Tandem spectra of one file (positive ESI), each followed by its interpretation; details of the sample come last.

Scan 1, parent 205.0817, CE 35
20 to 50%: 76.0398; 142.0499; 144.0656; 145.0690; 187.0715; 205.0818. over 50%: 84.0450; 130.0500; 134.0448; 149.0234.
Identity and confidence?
Ion C7H13N2O5+, likely [M+H]+ of C7H12N2O5; structure open. Elutes at 10.1 min.
Assigned peaks: 76.0398 = C2H6NO2+; 84.0450 = C4H6NO+; 130.0500 = C5H8NO3+ (loss of C2H5NO2); 134.0448 = C4H8NO4+ (loss of C3H5NO); 142.0499 = C6H8NO3+ (loss of CH5NO2); 144.0656 = C6H10NO3+ (loss of CH3NO2); 187.0715 = C7H11N2O4+ (loss of H2O); 205.0818 = C7H13N2O5+ (precursor)

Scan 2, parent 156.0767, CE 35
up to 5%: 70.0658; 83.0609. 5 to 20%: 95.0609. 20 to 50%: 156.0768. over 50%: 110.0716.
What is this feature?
histidine, NC(Cc1c[nH]cn1)C(=O)O; C6H9N3O2, [M+H]+. No standard was run. Class: Carboxylic acids and derivatives. Elutes at 10.1 min.
Assigned peaks: 70.0658 = C4H8N+ (loss of C2H2N2O2); 95.0609 = C5H7N2+ (loss of CH3NO2); 110.0716 = C5H8N3+ histidine immonium; 156.0768 = C6H10N3O2+ (precursor)
Structure candidates for C6H9N3O2 [M+H]+, most likely first: histidine, NC(Cc1c[nH]cn1)C(=O)O, p=90%; not listed, p=10%

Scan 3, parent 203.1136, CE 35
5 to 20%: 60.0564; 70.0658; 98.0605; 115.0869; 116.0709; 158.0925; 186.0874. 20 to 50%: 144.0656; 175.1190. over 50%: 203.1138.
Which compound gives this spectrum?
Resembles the [M+H]+ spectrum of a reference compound (CCC(=O)NC(CCCN=C(N)N)C(=O)O, m/z 231.1452); the precursor differs by -C2H4. (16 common, 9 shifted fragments) Formula C7H14N4O3, [M+H]+. The link is tentative. Elutes at 10.1 min.
Assigned peaks: 70.0658 = C4H8N+; 98.0605 = C5H8NO+; 115.0869 = C5H11N2O+ (loss of C2H4N2O2); 116.0709 = C5H10NO2+ (loss of C2H5N3O); 144.0656 = C6H10NO3+ (loss of CH5N3); 158.0925 = C6H12N3O2+ (loss of CH3NO); 175.1190 = C6H15N4O2+ (loss of CO); 186.0874 = C7H12N3O3+ (loss of NH3); 203.1138 = C7H15N4O3+ (precursor)

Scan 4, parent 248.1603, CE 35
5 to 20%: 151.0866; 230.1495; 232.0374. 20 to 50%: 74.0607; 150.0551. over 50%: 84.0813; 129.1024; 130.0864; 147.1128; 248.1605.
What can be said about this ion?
Ion C10H22N3O4+, likely [M+H]+ of C10H21N3O4; structure open. Class: Carboxylic acids and derivatives. Elutes at 10.1 min.
Assigned peaks: 74.0607 = C3H8NO+; 84.0813 = C5H10N+; 129.1024 = C6H13N2O+; 130.0864 = C6H12NO2+; 147.1128 = C6H15N2O2+; 151.0866 = C8H11N2O+ (loss of C2H11NO3); 248.1605 = C10H22N3O4+ (precursor)
Structure candidates for C10H21N3O4 [M+H]+, most likely first: Thr-Lys, CC(O)C(N)C(=O)NC(CCCCN)C(=O)O, p=11%; Lysyl threonine, CC(O)C(NC(=O)C(N)CCCCN)C(=O)O, p=4%; not listed, p=85%

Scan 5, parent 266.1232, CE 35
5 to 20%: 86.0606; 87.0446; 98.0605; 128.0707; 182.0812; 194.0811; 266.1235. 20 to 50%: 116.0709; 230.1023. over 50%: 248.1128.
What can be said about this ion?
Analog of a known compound (O=CC(NCC(O)CO)C(O)C(O)C(O)CO); mass difference +12.0000, +C. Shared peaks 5, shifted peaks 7. Ion C10H20NO7+, neutral C10H19NO7. Treat the relationship as a lead only. Elutes at 10.1 min.
Assigned peaks: 86.0606 = C4H8NO+; 98.0605 = C5H8NO+; 116.0709 = C5H10NO2+; 128.0707 = C6H10NO2+; 182.0812 = C9H12NO3+ (loss of CH8O4); 194.0811 = C10H12NO3+ (loss of H8O4); 230.1023 = C10H16NO5+ (loss of 2 H2O); 248.1128 = C10H18NO6+ (loss of H2O); 266.1235 = C10H20NO7+ (precursor)

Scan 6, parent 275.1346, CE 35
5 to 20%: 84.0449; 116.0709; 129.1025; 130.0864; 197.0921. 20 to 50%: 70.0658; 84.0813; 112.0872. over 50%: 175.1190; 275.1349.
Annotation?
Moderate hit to 5-carbamimidamido-2-(3-carboxypropanoylamino)pentanoic acid, N=C(N)NCCCC(NC(=O)CCC(=O)O)C(=O)O; C10H18N4O5 as [M+H]+. The formula is firmer than the structure. Belongs to Organic acids and derivatives / Carboxylic acids and derivatives. Elutes at 10.1 min.
Assigned peaks: 70.0658 = C4H8N+; 112.0872 = C5H10N3+; 116.0709 = C5H10NO2+; 175.1190 = C6H15N4O2+; 197.0921 = C9H13N2O3+ (loss of CH6N2O2); 275.1349 = C10H19N4O5+ (precursor)

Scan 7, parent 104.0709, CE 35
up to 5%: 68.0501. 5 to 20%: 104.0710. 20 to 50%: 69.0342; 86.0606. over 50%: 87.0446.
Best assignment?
The ion is C4H10NO2+. Elutes at 10.1 min.
Assigned peaks: 69.0342 = C4H5O+ (loss of H2O + NH3); 86.0606 = C4H8NO+ (loss of H2O); 87.0446 = C4H7O2+ (loss of NH3); 104.0710 = C4H10NO2+ (precursor)

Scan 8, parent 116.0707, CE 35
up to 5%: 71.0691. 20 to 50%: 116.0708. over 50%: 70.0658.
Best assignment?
The ion is C5H10NO2+. Class: Carboxylic acids and derivatives. May be an in-source fragment. Elutes at 10.2 min.
Assigned peaks: 70.0658 = C4H8N+ (loss of CH2O2); 116.0708 = C5H10NO2+ (precursor)

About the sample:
Sample origin: Bacteroides fragilis
Mass spectrometer: Thermo Q-Exactive HF
Time: 24 h
Strain: ATCC 25285
Treatment: 13C-labelled inulin tracer
Material: microbial cells
Method: HILIC-HRMS
Sample: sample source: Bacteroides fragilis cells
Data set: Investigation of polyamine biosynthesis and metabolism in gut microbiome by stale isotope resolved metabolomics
